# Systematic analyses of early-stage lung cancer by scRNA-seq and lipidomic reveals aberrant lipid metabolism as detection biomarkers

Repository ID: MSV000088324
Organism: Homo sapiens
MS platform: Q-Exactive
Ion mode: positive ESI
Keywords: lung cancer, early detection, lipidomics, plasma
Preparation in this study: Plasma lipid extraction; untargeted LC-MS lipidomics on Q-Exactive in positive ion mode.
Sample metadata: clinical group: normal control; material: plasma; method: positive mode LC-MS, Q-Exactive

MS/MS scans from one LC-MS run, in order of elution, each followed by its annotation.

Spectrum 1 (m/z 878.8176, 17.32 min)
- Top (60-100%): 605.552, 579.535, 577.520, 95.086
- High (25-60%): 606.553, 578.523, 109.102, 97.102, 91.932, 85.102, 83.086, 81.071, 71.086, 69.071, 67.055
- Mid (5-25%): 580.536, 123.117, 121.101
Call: The ion is C55H108NO6+. Class: Glycerolipids.
Annotated peaks: 67.055 = C5H7+; 69.071 = C5H9+; 71.086 = C5H11+; 81.071 = C6H9+; 83.086 = C6H11+; 85.102 = C6H13+; 95.086 = C7H11+; 97.102 = C7H13+; 109.102 = C8H13+; 121.101 = C9H13+; 123.117 = C9H15+; 577.520 = C37H69O4+; 579.535 = C37H71O4+; 605.552 = C39H73O4+

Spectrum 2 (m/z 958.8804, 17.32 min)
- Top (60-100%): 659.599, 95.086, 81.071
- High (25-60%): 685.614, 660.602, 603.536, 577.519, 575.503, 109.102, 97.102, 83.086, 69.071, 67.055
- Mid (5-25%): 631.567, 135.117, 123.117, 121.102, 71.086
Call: Lipid: TG 58:3 (C61H112O6, [M+NH4]+).
Annotated peaks: 67.055 = C5H7+; 69.071 = C5H9+; 71.086 = C5H11+; 81.071 = C6H9+; 83.086 = C6H11+; 95.086 = C7H11+; 97.102 = C7H13+; 109.102 = C8H13+; 121.102 = C9H13+; 123.117 = C9H15+; 135.117 = C10H15+; 575.503 = C37H67O4+; 577.519 = C37H69O4+; 603.536 = C39H71O4+; 631.567 = C41H75O4+; 659.599 = C43H79O4+; 685.614 = C45H81O4+

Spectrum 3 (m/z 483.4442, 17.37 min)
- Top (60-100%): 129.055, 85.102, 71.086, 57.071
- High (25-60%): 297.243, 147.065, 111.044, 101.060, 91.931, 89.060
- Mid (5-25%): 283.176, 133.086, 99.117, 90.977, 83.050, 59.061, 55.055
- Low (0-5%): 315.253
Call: C30H59O4+; most likely C30H58O4 as [M+H]+. No structure assigned.
Annotated peaks: 55.055 = C4H7+; 57.071 = C4H9+; 71.086 = C5H11+; 83.050 = C5H7O+; 85.102 = C6H13+; 99.117 = C7H15+; 101.060 = C5H9O2+; 111.044 = C6H7O2+; 129.055 = C6H9O3+; 147.065 = C6H11O4+; 297.243 = C18H33O3+ loss of C12H26O; 315.253 = C18H35O4+ loss of C12H24
Possible structures for C30H58O4 [M+H]+ (probability): 24% bis(10-methylundecyl) hexanedioate, CC(C)CCCCCCCCCOC(=O)CCCCC(=O)OCCCCCCCCCC(C)C; 9% didodecyl hexanedioate, CCCCCCCCCCCCOC(=O)CCCCC(=O)OCCCCCCCCCCCC; 5% bis(2-ethyldecyl) hexanedioate, CCCCCCCCC(CC)COC(=O)CCCCC(=O)OCC(CC)CCCCCCCC; 4% bis(2-butyloctyl) hexanedioate, CCCCCCC(CCCC)COC(=O)CCCCC(=O)OCC(CCCC)CCCCCC; 58% not listed

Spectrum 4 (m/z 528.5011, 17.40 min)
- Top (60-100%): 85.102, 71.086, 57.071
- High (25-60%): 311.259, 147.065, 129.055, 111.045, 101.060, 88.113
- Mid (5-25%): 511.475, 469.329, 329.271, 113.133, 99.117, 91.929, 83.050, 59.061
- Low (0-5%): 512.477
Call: The ion is C32H66NO4+. Class: Fatty Acyls.
Annotated peaks: 57.071 = C4H9+; 71.086 = C5H11+; 83.050 = C5H7O+; 85.102 = C6H13+; 99.117 = C7H15+; 101.060 = C5H9O2+; 111.045 = C6H7O2+; 113.133 = C8H17+; 129.055 = C6H9O3+; 147.065 = C6H11O4+; 329.271 = C19H37O4+ loss of C13H29N; 511.475 = C32H63O4+ loss of NH3

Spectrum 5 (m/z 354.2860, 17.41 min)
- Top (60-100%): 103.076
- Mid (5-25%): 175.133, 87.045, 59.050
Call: C17H40NO6+; most likely C17H36O6 as [M+NH4]+. No structure assigned. Class: Organooxygen compounds.
Annotated peaks: 59.050 = C3H7O+; 87.045 = C4H7O2+; 103.076 = C5H11O2+; 175.133 = C9H19O3+ loss of C8H21NO3
Possible structures for C17H36O6 [M+NH4]+ (probability): 42% CCCCOCCOCCOCOCCOCCOCCCC; 58% not listed

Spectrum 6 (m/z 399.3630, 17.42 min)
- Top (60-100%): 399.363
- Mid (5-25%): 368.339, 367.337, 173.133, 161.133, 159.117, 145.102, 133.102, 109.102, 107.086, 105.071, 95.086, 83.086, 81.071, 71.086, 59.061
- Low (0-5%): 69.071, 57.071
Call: The ion is C28H47O+. Class: Steroids and steroid derivatives.
Annotated peaks: 57.071 = C4H9+; 69.071 = C5H9+; 71.086 = C5H11+; 81.071 = C6H9+; 83.086 = C6H11+; 95.086 = C7H11+; 105.071 = C8H9+; 107.086 = C8H11+; 109.102 = C8H13+; 133.102 = C10H13+; 145.102 = C11H13+; 159.117 = C12H15+; 161.133 = C12H17+; 173.133 = C13H17+; 367.337 = C27H43+ loss of CH4O; 399.363 = C28H47O+ precursor

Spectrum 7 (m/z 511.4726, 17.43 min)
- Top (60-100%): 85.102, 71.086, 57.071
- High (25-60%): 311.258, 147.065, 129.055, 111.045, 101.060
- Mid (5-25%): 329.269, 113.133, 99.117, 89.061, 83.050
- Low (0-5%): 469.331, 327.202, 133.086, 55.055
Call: The ion is C32H63O4+. Class: Fatty Acyls.
Annotated peaks: 55.055 = C4H7+; 57.071 = C4H9+; 71.086 = C5H11+; 83.050 = C5H7O+; 85.102 = C6H13+; 99.117 = C7H15+; 101.060 = C5H9O2+; 111.045 = C6H7O2+; 113.133 = C8H17+; 129.055 = C6H9O3+; 147.065 = C6H11O4+; 311.258 = C19H35O3+; 329.269 = C19H37O4+ loss of C13H26

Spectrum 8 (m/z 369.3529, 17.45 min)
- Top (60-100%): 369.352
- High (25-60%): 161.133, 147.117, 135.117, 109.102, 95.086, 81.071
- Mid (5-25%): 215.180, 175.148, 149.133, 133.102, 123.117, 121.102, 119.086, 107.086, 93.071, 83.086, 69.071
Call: The ion is C27H45+. Class: Steroids and steroid derivatives. Possibly formed in the source.
Annotated peaks: 69.071 = C5H9+; 81.071 = C6H9+; 83.086 = C6H11+; 93.071 = C7H9+; 95.086 = C7H11+; 107.086 = C8H11+; 109.102 = C8H13+; 119.086 = C9H11+; 121.102 = C9H13+; 123.117 = C9H15+; 133.102 = C10H13+; 135.117 = C10H15+; 147.117 = C11H15+; 149.133 = C11H17+; 161.133 = C12H17+; 175.148 = C13H19+ loss of C14H26; 215.180 = C16H23+ loss of C11H22; 369.352 = C27H45+ precursor

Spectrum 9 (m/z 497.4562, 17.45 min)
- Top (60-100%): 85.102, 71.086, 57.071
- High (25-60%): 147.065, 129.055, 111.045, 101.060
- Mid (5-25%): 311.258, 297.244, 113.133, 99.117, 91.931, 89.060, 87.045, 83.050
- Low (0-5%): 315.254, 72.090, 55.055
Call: The ion is C31H61O4+. Class: Fatty Acyls.
Annotated peaks: 55.055 = C4H7+; 57.071 = C4H9+; 71.086 = C5H11+; 83.050 = C5H7O+; 85.102 = C6H13+; 87.045 = C4H7O2+; 99.117 = C7H15+; 101.060 = C5H9O2+; 111.045 = C6H7O2+; 113.133 = C8H17+; 129.055 = C6H9O3+; 147.065 = C6H11O4+; 297.244 = C18H33O3+; 311.258 = C19H35O3+ loss of C12H26O; 315.254 = C18H35O4+ loss of C13H26

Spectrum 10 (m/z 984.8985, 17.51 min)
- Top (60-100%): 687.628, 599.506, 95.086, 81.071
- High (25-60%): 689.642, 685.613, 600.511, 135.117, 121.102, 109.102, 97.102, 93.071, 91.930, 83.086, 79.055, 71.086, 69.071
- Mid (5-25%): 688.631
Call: The ion is C63H118NO6+.
Annotated peaks: 69.071 = C5H9+; 71.086 = C5H11+; 79.055 = C6H7+; 81.071 = C6H9+; 83.086 = C6H11+; 93.071 = C7H9+; 95.086 = C7H11+; 97.102 = C7H13+; 109.102 = C8H13+; 121.102 = C9H13+; 135.117 = C10H15+; 599.506 = C39H67O4+; 685.613 = C45H81O4+; 687.628 = C45H83O4+; 689.642 = C45H85O4+

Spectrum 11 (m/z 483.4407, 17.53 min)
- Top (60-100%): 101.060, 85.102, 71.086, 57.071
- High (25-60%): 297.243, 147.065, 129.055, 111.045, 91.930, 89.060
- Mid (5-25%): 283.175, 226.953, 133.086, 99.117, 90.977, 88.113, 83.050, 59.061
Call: C30H59O4+; most likely C30H58O4 as [M+H]+. No structure assigned.
Annotated peaks: 57.071 = C4H9+; 71.086 = C5H11+; 83.050 = C5H7O+; 85.102 = C6H13+; 99.117 = C7H15+; 101.060 = C5H9O2+; 111.045 = C6H7O2+; 129.055 = C6H9O3+; 147.065 = C6H11O4+; 297.243 = C18H33O3+ loss of C12H26O
Possible structures for C30H58O4 [M+H]+ (probability): 24% bis(10-methylundecyl) hexanedioate, CC(C)CCCCCCCCCOC(=O)CCCCC(=O)OCCCCCCCCCC(C)C; 9% didodecyl hexanedioate, CCCCCCCCCCCCOC(=O)CCCCC(=O)OCCCCCCCCCCCC; 5% bis(2-ethyldecyl) hexanedioate, CCCCCCCCC(CC)COC(=O)CCCCC(=O)OCC(CC)CCCCCCCC; 4% bis(2-butyloctyl) hexanedioate, CCCCCCC(CCCC)COC(=O)CCCCC(=O)OCC(CCCC)CCCCCC; 58% not listed

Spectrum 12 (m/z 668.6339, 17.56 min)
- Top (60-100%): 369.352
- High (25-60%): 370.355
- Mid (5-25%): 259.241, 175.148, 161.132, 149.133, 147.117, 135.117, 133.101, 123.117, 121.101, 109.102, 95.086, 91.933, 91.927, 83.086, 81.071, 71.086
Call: Fragments are those of a cholesteryl ester. Mass fits CE 18:1, C45H78O2, as [M+NH4]+.
Annotated peaks: 71.086 = C5H11+; 81.071 = C6H9+; 83.086 = C6H11+; 95.086 = C7H11+; 109.102 = C8H13+; 121.101 = C9H13+; 123.117 = C9H15+; 133.101 = C10H13+; 135.117 = C10H15+; 147.117 = C11H15+; 149.133 = C11H17+; 161.132 = C12H17+; 175.148 = C13H19+; 259.241 = C19H31+; 369.352 = C27H45+

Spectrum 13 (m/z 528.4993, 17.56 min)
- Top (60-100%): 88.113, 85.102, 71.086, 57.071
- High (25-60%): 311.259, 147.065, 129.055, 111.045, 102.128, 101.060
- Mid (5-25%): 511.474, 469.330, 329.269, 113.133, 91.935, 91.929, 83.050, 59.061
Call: The ion is C32H66NO4+. Class: Fatty Acyls.
Annotated peaks: 57.071 = C4H9+; 71.086 = C5H11+; 83.050 = C5H7O+; 85.102 = C6H13+; 101.060 = C5H9O2+; 111.045 = C6H7O2+; 113.133 = C8H17+; 129.055 = C6H9O3+; 147.065 = C6H11O4+; 329.269 = C19H37O4+ loss of C13H29N; 511.474 = C32H63O4+ loss of NH3

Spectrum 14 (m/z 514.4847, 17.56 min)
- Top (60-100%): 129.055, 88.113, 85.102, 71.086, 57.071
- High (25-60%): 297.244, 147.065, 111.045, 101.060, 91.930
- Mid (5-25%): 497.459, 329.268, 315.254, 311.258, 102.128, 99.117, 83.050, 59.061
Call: The ion is C31H64NO4+. Class: Fatty Acyls.
Annotated peaks: 57.071 = C4H9+; 71.086 = C5H11+; 83.050 = C5H7O+; 85.102 = C6H13+; 99.117 = C7H15+; 101.060 = C5H9O2+; 111.045 = C6H7O2+; 129.055 = C6H9O3+; 147.065 = C6H11O4+; 315.254 = C18H35O4+ loss of C13H29N; 329.268 = C19H37O4+ loss of C12H27N; 497.459 = C31H61O4+ loss of NH3

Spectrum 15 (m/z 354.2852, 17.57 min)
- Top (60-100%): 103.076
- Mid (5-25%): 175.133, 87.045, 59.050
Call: C17H40NO6+; most likely C17H36O6 as [M+NH4]+. No structure assigned. Class: Organooxygen compounds.
Annotated peaks: 59.050 = C3H7O+; 87.045 = C4H7O2+; 103.076 = C5H11O2+; 175.133 = C9H19O3+ loss of C8H21NO3
Possible structures for C17H36O6 [M+NH4]+ (probability): 42% CCCCOCCOCCOCOCCOCCOCCCC; 58% not listed

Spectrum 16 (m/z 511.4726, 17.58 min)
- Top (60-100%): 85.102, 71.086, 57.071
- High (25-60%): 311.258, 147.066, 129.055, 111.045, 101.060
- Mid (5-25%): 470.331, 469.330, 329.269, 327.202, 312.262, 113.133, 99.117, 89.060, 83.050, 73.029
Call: The ion is C32H63O4+. Class: Fatty Acyls.
Annotated peaks: 57.071 = C4H9+; 71.086 = C5H11+; 73.029 = C3H5O2+; 83.050 = C5H7O+; 85.102 = C6H13+; 99.117 = C7H15+; 101.060 = C5H9O2+; 111.045 = C6H7O2+; 113.133 = C8H17+; 129.055 = C6H9O3+; 147.066 = C6H11O4+; 311.258 = C19H35O3+; 329.269 = C19H37O4+ loss of C13H26

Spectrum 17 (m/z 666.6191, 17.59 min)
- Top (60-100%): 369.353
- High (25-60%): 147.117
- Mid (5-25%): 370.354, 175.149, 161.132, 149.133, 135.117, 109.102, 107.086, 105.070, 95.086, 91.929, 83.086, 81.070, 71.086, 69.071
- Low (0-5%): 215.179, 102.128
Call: Level 3: CE 18:2 | C45H76O2 | [M+NH4]+.
Annotated peaks: 69.071 = C5H9+; 71.086 = C5H11+; 81.070 = C6H9+; 83.086 = C6H11+; 95.086 = C7H11+; 102.128 = C6H16N+; 105.070 = C8H9+; 107.086 = C8H11+; 109.102 = C8H13+; 135.117 = C10H15+; 147.117 = C11H15+; 149.133 = C11H17+; 161.132 = C12H17+; 175.149 = C13H19+; 215.179 = C16H23+; 369.353 = C27H45+

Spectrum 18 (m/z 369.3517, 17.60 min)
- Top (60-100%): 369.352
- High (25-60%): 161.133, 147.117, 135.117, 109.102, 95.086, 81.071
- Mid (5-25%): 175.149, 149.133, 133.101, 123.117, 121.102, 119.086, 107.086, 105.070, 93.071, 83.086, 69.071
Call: The ion is C27H45+. Class: Steroids and steroid derivatives. Possibly formed in the source.
Annotated peaks: 69.071 = C5H9+; 81.071 = C6H9+; 83.086 = C6H11+; 93.071 = C7H9+; 95.086 = C7H11+; 105.070 = C8H9+; 107.086 = C8H11+; 109.102 = C8H13+; 119.086 = C9H11+; 121.102 = C9H13+; 123.117 = C9H15+; 133.101 = C10H13+; 135.117 = C10H15+; 147.117 = C11H15+; 149.133 = C11H17+; 161.133 = C12H17+; 175.149 = C13H19+ loss of C14H26; 369.352 = C27H45+ precursor

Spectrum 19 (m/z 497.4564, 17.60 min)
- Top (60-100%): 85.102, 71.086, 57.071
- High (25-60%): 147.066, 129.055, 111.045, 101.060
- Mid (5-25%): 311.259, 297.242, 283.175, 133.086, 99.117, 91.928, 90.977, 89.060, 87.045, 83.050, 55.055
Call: The ion is C31H61O4+. Class: Fatty Acyls.
Annotated peaks: 55.055 = C4H7+; 57.071 = C4H9+; 71.086 = C5H11+; 83.050 = C5H7O+; 85.102 = C6H13+; 87.045 = C4H7O2+; 99.117 = C7H15+; 101.060 = C5H9O2+; 111.045 = C6H7O2+; 129.055 = C6H9O3+; 147.066 = C6H11O4+; 297.242 = C18H33O3+; 311.259 = C19H35O3+ loss of C12H26O

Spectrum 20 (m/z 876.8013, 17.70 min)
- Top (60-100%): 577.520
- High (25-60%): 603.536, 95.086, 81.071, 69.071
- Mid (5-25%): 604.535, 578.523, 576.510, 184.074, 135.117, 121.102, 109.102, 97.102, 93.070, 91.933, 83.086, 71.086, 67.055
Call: Lipid: TG 52:2 (C55H102O6, [M+NH4]+).
Annotated peaks: 67.055 = C5H7+; 69.071 = C5H9+; 71.086 = C5H11+; 81.071 = C6H9+; 83.086 = C6H11+; 93.070 = C7H9+; 95.086 = C7H11+; 97.102 = C7H13+; 109.102 = C8H13+; 121.102 = C9H13+; 135.117 = C10H15+; 577.520 = C37H69O4+; 603.536 = C39H71O4+; 604.535 = C38H70NO4+

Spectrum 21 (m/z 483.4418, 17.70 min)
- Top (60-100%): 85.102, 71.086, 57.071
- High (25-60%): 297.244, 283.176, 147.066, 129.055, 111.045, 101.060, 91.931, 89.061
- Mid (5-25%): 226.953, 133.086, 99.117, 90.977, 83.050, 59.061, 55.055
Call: C30H59O4+; most likely C30H58O4 as [M+H]+. No structure assigned. Class: Fatty Acyls.
Annotated peaks: 55.055 = C4H7+; 57.071 = C4H9+; 71.086 = C5H11+; 83.050 = C5H7O+; 85.102 = C6H13+; 99.117 = C7H15+; 101.060 = C5H9O2+; 111.045 = C6H7O2+; 129.055 = C6H9O3+; 147.066 = C6H11O4+; 297.244 = C18H33O3+ loss of C12H26O
Possible structures for C30H58O4 [M+H]+ (probability): 24% bis(10-methylundecyl) hexanedioate, CC(C)CCCCCCCCCOC(=O)CCCCC(=O)OCCCCCCCCCC(C)C; 9% didodecyl hexanedioate, CCCCCCCCCCCCOC(=O)CCCCC(=O)OCCCCCCCCCCCC; 5% bis(2-ethyldecyl) hexanedioate, CCCCCCCCC(CC)COC(=O)CCCCC(=O)OCC(CC)CCCCCCCC; 4% bis(2-butyloctyl) hexanedioate, CCCCCCC(CCCC)COC(=O)CCCCC(=O)OCC(CCCC)CCCCCC; 58% not listed

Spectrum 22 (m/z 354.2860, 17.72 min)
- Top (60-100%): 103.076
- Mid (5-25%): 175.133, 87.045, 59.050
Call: C17H40NO6+; most likely C17H36O6 as [M+NH4]+. No structure assigned. Class: Organooxygen compounds.
Annotated peaks: 59.050 = C3H7O+; 87.045 = C4H7O2+; 103.076 = C5H11O2+; 175.133 = C9H19O3+ loss of C8H21NO3
Possible structures for C17H36O6 [M+NH4]+ (probability): 42% CCCCOCCOCCOCOCCOCCOCCCC; 58% not listed

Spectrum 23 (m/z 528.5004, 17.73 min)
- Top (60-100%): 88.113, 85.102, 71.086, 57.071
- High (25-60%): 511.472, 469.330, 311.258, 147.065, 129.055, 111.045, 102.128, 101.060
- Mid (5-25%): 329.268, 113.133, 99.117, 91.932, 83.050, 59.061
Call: The ion is C32H66NO4+. Class: Fatty Acyls.
Annotated peaks: 57.071 = C4H9+; 71.086 = C5H11+; 83.050 = C5H7O+; 85.102 = C6H13+; 99.117 = C7H15+; 101.060 = C5H9O2+; 111.045 = C6H7O2+; 113.133 = C8H17+; 129.055 = C6H9O3+; 147.065 = C6H11O4+; 329.268 = C19H37O4+ loss of C13H29N; 511.472 = C32H63O4+ loss of NH3

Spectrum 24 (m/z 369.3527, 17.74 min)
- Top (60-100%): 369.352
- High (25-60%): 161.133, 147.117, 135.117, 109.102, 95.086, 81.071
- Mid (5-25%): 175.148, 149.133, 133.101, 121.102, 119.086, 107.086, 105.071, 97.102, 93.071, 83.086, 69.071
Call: The ion is C27H45+. Possibly formed in the source.
Annotated peaks: 69.071 = C5H9+; 81.071 = C6H9+; 83.086 = C6H11+; 93.071 = C7H9+; 95.086 = C7H11+; 97.102 = C7H13+; 105.071 = C8H9+; 107.086 = C8H11+; 109.102 = C8H13+; 119.086 = C9H11+; 121.102 = C9H13+; 133.101 = C10H13+; 135.117 = C10H15+; 147.117 = C11H15+; 149.133 = C11H17+; 161.133 = C12H17+; 175.148 = C13H19+ loss of C14H26; 369.352 = C27H45+ precursor

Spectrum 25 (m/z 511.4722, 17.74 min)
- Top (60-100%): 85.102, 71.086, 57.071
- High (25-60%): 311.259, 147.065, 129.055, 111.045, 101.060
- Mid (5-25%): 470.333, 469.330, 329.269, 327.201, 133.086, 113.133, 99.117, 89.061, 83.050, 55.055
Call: The ion is C32H63O4+.
Annotated peaks: 55.055 = C4H7+; 57.071 = C4H9+; 71.086 = C5H11+; 83.050 = C5H7O+; 85.102 = C6H13+; 99.117 = C7H15+; 101.060 = C5H9O2+; 111.045 = C6H7O2+; 113.133 = C8H17+; 129.055 = C6H9O3+; 147.065 = C6H11O4+; 311.259 = C19H35O3+; 329.269 = C19H37O4+ loss of C13H26

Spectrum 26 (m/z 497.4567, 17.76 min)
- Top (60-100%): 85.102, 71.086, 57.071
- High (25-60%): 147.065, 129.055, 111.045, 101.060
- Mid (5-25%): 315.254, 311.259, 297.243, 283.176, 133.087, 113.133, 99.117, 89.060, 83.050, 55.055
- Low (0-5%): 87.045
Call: The ion is C31H61O4+.
Annotated peaks: 55.055 = C4H7+; 57.071 = C4H9+; 71.086 = C5H11+; 83.050 = C5H7O+; 85.102 = C6H13+; 87.045 = C4H7O2+; 99.117 = C7H15+; 101.060 = C5H9O2+; 111.045 = C6H7O2+; 113.133 = C8H17+; 129.055 = C6H9O3+; 147.065 = C6H11O4+; 297.243 = C18H33O3+; 311.259 = C19H35O3+ loss of C12H26O; 315.254 = C18H35O4+ loss of C13H26

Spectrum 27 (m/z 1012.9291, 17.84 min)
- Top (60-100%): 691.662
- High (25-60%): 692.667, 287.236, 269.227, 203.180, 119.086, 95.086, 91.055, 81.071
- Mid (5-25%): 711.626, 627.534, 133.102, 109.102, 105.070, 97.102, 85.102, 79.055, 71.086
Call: Level 3: TG 62:4 | C65H118O6 | [M+NH4]+.
Annotated peaks: 71.086 = C5H11+; 79.055 = C6H7+; 81.071 = C6H9+; 85.102 = C6H13+; 91.055 = C7H7+; 95.086 = C7H11+; 97.102 = C7H13+; 105.070 = C8H9+; 109.102 = C8H13+; 119.086 = C9H11+; 133.102 = C10H13+; 203.180 = C15H23+; 269.227 = C20H29+; 287.236 = C20H31O+; 627.534 = C41H71O4+; 691.662 = C45H87O4+

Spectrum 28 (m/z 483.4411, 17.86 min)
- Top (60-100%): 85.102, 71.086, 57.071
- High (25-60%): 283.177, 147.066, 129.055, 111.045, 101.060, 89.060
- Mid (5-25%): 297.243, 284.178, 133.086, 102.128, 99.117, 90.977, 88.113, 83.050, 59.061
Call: C30H59O4+; most likely C30H58O4 as [M+H]+. No structure assigned.
Annotated peaks: 57.071 = C4H9+; 71.086 = C5H11+; 83.050 = C5H7O+; 85.102 = C6H13+; 99.117 = C7H15+; 101.060 = C5H9O2+; 111.045 = C6H7O2+; 129.055 = C6H9O3+; 147.066 = C6H11O4+; 297.243 = C18H33O3+ loss of C12H26O
Possible structures for C30H58O4 [M+H]+ (probability): 24% bis(10-methylundecyl) hexanedioate, CC(C)CCCCCCCCCOC(=O)CCCCC(=O)OCCCCCCCCCC(C)C; 9% didodecyl hexanedioate, CCCCCCCCCCCCOC(=O)CCCCC(=O)OCCCCCCCCCCCC; 5% bis(2-ethyldecyl) hexanedioate, CCCCCCCCC(CC)COC(=O)CCCCC(=O)OCC(CC)CCCCCCCC; 4% bis(2-butyloctyl) hexanedioate, CCCCCCC(CCCC)COC(=O)CCCCC(=O)OCC(CCCC)CCCCCC; 58% not listed

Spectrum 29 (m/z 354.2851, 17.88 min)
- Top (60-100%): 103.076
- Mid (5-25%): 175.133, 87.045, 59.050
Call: C17H40NO6+; most likely C17H36O6 as [M+NH4]+. No structure assigned.
Annotated peaks: 59.050 = C3H7O+; 87.045 = C4H7O2+; 103.076 = C5H11O2+; 175.133 = C9H19O3+ loss of C8H21NO3
Possible structures for C17H36O6 [M+NH4]+ (probability): 42% CCCCOCCOCCOCOCCOCCOCCCC; 58% not listed
